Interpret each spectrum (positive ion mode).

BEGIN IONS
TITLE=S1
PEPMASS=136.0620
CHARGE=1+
65.015 3
67.029 3
92.026 13
94.038 2
94.065 2
109.051 3
119.035 100 C5H3N4+ (NH3 lost)
120.037 3
136.062 43 C5H6N5+ precursor
END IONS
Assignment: Composition C5H6N5+; not identified further. Likely class: Imidazopyrimidines. Observed at 16 s.

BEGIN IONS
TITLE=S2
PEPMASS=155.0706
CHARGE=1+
77.039 2 C6H5+ (C2H6O3 lost)
79.055 17 C6H7+ (C2H4O3 lost)
81.071 18 C6H9+ (C2H2O3 lost)
82.074 1
83.013 14 C4H3O2+ (C4H8O lost)
83.052 1
85.066 1 C5H9O+ (C3H2O2 lost)
95.052 1
99.080 2 C6H11O+ (C2O2 lost)
101.024 4 C4H5O3+ (C4H6 lost)
105.045 1
109.065 16 C7H9O+ (CH2O2 lost)
110.070 1
127.077 5 C7H11O2+ (CO lost)
137.057 1
140.048 2
153.054 1
155.071 100 C8H11O3+ precursor
END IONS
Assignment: Likely formula C8H10O3 ([M+H]+, ion C8H11O3+). Likely class: Pyrans. Observed at 155 s.
Chance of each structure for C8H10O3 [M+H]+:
4-hydroxy-3,5,6-trimethyl-2H-pyran-2-one, Cc1oc(=O)c(C)c(O)c1C, p=0.30
3-hydroxy-2,5,6-trimethylpyran-4-one, Cc1oc(C)c(O)c(=O)c1C, p=0.06
Marilactone, CCc1cc(O)c(C)c(=O)o1, p=0.04
something else, p=0.60

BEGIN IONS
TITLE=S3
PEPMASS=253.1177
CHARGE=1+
106.067 5
121.101 7 C9H13+
123.080 8 C8H11O+
125.059 7 C7H9O2+
146.083 12
147.091 98 C9H11N2+
148.097 12
161.108 99 C10H13N2+ (C2H4O4 lost)
162.114 19
165.103 11 C9H13N2O+ (C3H4O3 lost)
175.087 16 C10H11N2O+ (C2H6O3 lost)
189.104 14 C11H13N2O+ (CH2O2 + H2O lost)
193.096 18 C10H13N2O2+ (C2H4O2 lost)
207.112 72 C11H15N2O2+ (CH2O2 lost)
208.120 6
217.098 13 C12H13N2O2+ (2 H2O lost)
235.108 100 C12H15N2O3+ (H2O lost)
236.110 12
END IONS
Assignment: Likely formula C12H16N2O4 ([M+H]+, ion C12H17N2O4+). Observed at 169 s.
Chance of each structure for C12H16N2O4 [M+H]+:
3-ethyl-2,5-pyrazinedipropanoic acid, CCc1nc(CCC(=O)O)cnc1CCC(=O)O, p=0.43
Cc1nc(CCC(=O)O)c(C)nc1CCC(=O)O, p=0.11
O=C(O)CCCc1cnc(CCCC(=O)O)cn1 (in silico), p=0.03
something else, p=0.43

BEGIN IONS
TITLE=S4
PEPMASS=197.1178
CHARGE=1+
77.039 1
89.040 2
99.047 3
107.086 2
109.065 2
117.033 3
124.088 5
125.096 3
138.068 4
149.107 2
152.084 14
153.092 100 C9H13O2+ (C2H4O lost)
154.096 11
174.975 2
179.108 14 C11H15O2+ (H2O lost)
180.109 2
195.105 1
197.119 13 C11H17O3+ precursor
END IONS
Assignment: Composition C11H17O3+; not identified further. Observed at 170 s.

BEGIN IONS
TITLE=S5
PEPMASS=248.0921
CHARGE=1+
96.044 5 C5H6NO+
108.042 8
110.037 7
111.044 14 C6H7O2+
120.044 74 C7H6NO+
120.082 10 C8H10N+
121.051 10 C4H9O4+
121.084 20
154.074 12
155.078 7
159.094 7
160.077 9 C10H10NO+ (C3H4O3 lost)
188.070 11 C11H10NO2+ (C2H4O2 lost)
217.074 92
218.073 8
230.083 55 C13H12NO3+ (H2O lost)
231.087 13
248.092 100 C13H14NO4+ precursor
END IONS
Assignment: Likely formula C13H13NO4 ([M+H]+, ion C13H14NO4+). Observed at 172 s.

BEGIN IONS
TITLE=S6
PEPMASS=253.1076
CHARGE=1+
69.035 15 C4H5O+
83.011 13
97.065 23 C6H9O+
99.045 18 C5H7O2+
111.046 16
113.061 14 C6H9O2+
125.024 100 C6H5O3+
125.060 69 C7H9O2+
137.060 18
141.053 34
151.076 21 C9H11O2+
153.055 21 C8H9O3+
154.059 11
155.071 81 C8H11O3+ (C5H6O2 lost)
181.048 21 C9H9O4+ (C4H8O lost)
195.102 14 C11H15O3+ (C2H2O2 lost)
211.097 50 C11H15O4+ (C2H2O lost)
233.083 17
END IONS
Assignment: Likely formula C13H16O5 ([M+H]+, ion C13H17O5+). Likely class: Pyrans. Observed at 180 s.
Chance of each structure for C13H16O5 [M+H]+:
CC(=O)C(C)C(=O)C(C)c1cc(O)c(C)c(=O)o1 (in silico), p=0.15
something else, p=0.85

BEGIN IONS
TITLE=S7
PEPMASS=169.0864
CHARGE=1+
67.055 7 C5H7+
79.054 4 C6H7+ (C3H6O3 lost)
80.062 2
83.013 7 C4H3O2+ (C5H10O lost)
91.055 5 C7H7+ (C2H6O3 lost)
93.070 6 C7H9+ (C2H4O3 lost)
95.086 26 C7H11+ (C2H2O3 lost)
101.023 7 C4H5O3+ (C5H8 lost)
105.045 3
105.071 3 C8H9+ (CH2O2 + H2O lost)
108.059 3
111.044 5 C6H7O2+ (C3H6O lost)
123.080 10 C8H11O+ (CH2O2 lost)
125.059 6 C7H9O2+ (C2H4O lost)
126.068 12
141.091 3 C8H13O2+ (CO lost)
154.063 14
169.087 100 C9H13O3+ precursor
END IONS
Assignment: Likely formula C9H12O3 ([M+H]+, ion C9H13O3+). Observed at 183 s.
Chance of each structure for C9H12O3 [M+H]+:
CCc1oc(=O)c(C)c(O)c1C, p=0.05
Germicidin D, Cc1c(O)cc(C(C)C)oc1=O, p=0.05
something else, p=0.90

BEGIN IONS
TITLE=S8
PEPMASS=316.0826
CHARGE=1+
105.032 2
107.049 1
111.045 2
117.033 10 C8H5O+
127.078 1
135.045 29 C8H7O2+
136.046 4
145.028 24 C9H5O2+
146.033 2
149.059 11 C9H9O2+
163.039 100 C9H7O3+
164.045 4
165.043 1
179.109 1
202.109 2
258.076 4
END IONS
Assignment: Composition C16H14NO6+; not identified further. Observed at 187 s.

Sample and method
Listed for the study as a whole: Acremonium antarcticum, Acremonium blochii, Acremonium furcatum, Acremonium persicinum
MS platform: impact HD
Preparation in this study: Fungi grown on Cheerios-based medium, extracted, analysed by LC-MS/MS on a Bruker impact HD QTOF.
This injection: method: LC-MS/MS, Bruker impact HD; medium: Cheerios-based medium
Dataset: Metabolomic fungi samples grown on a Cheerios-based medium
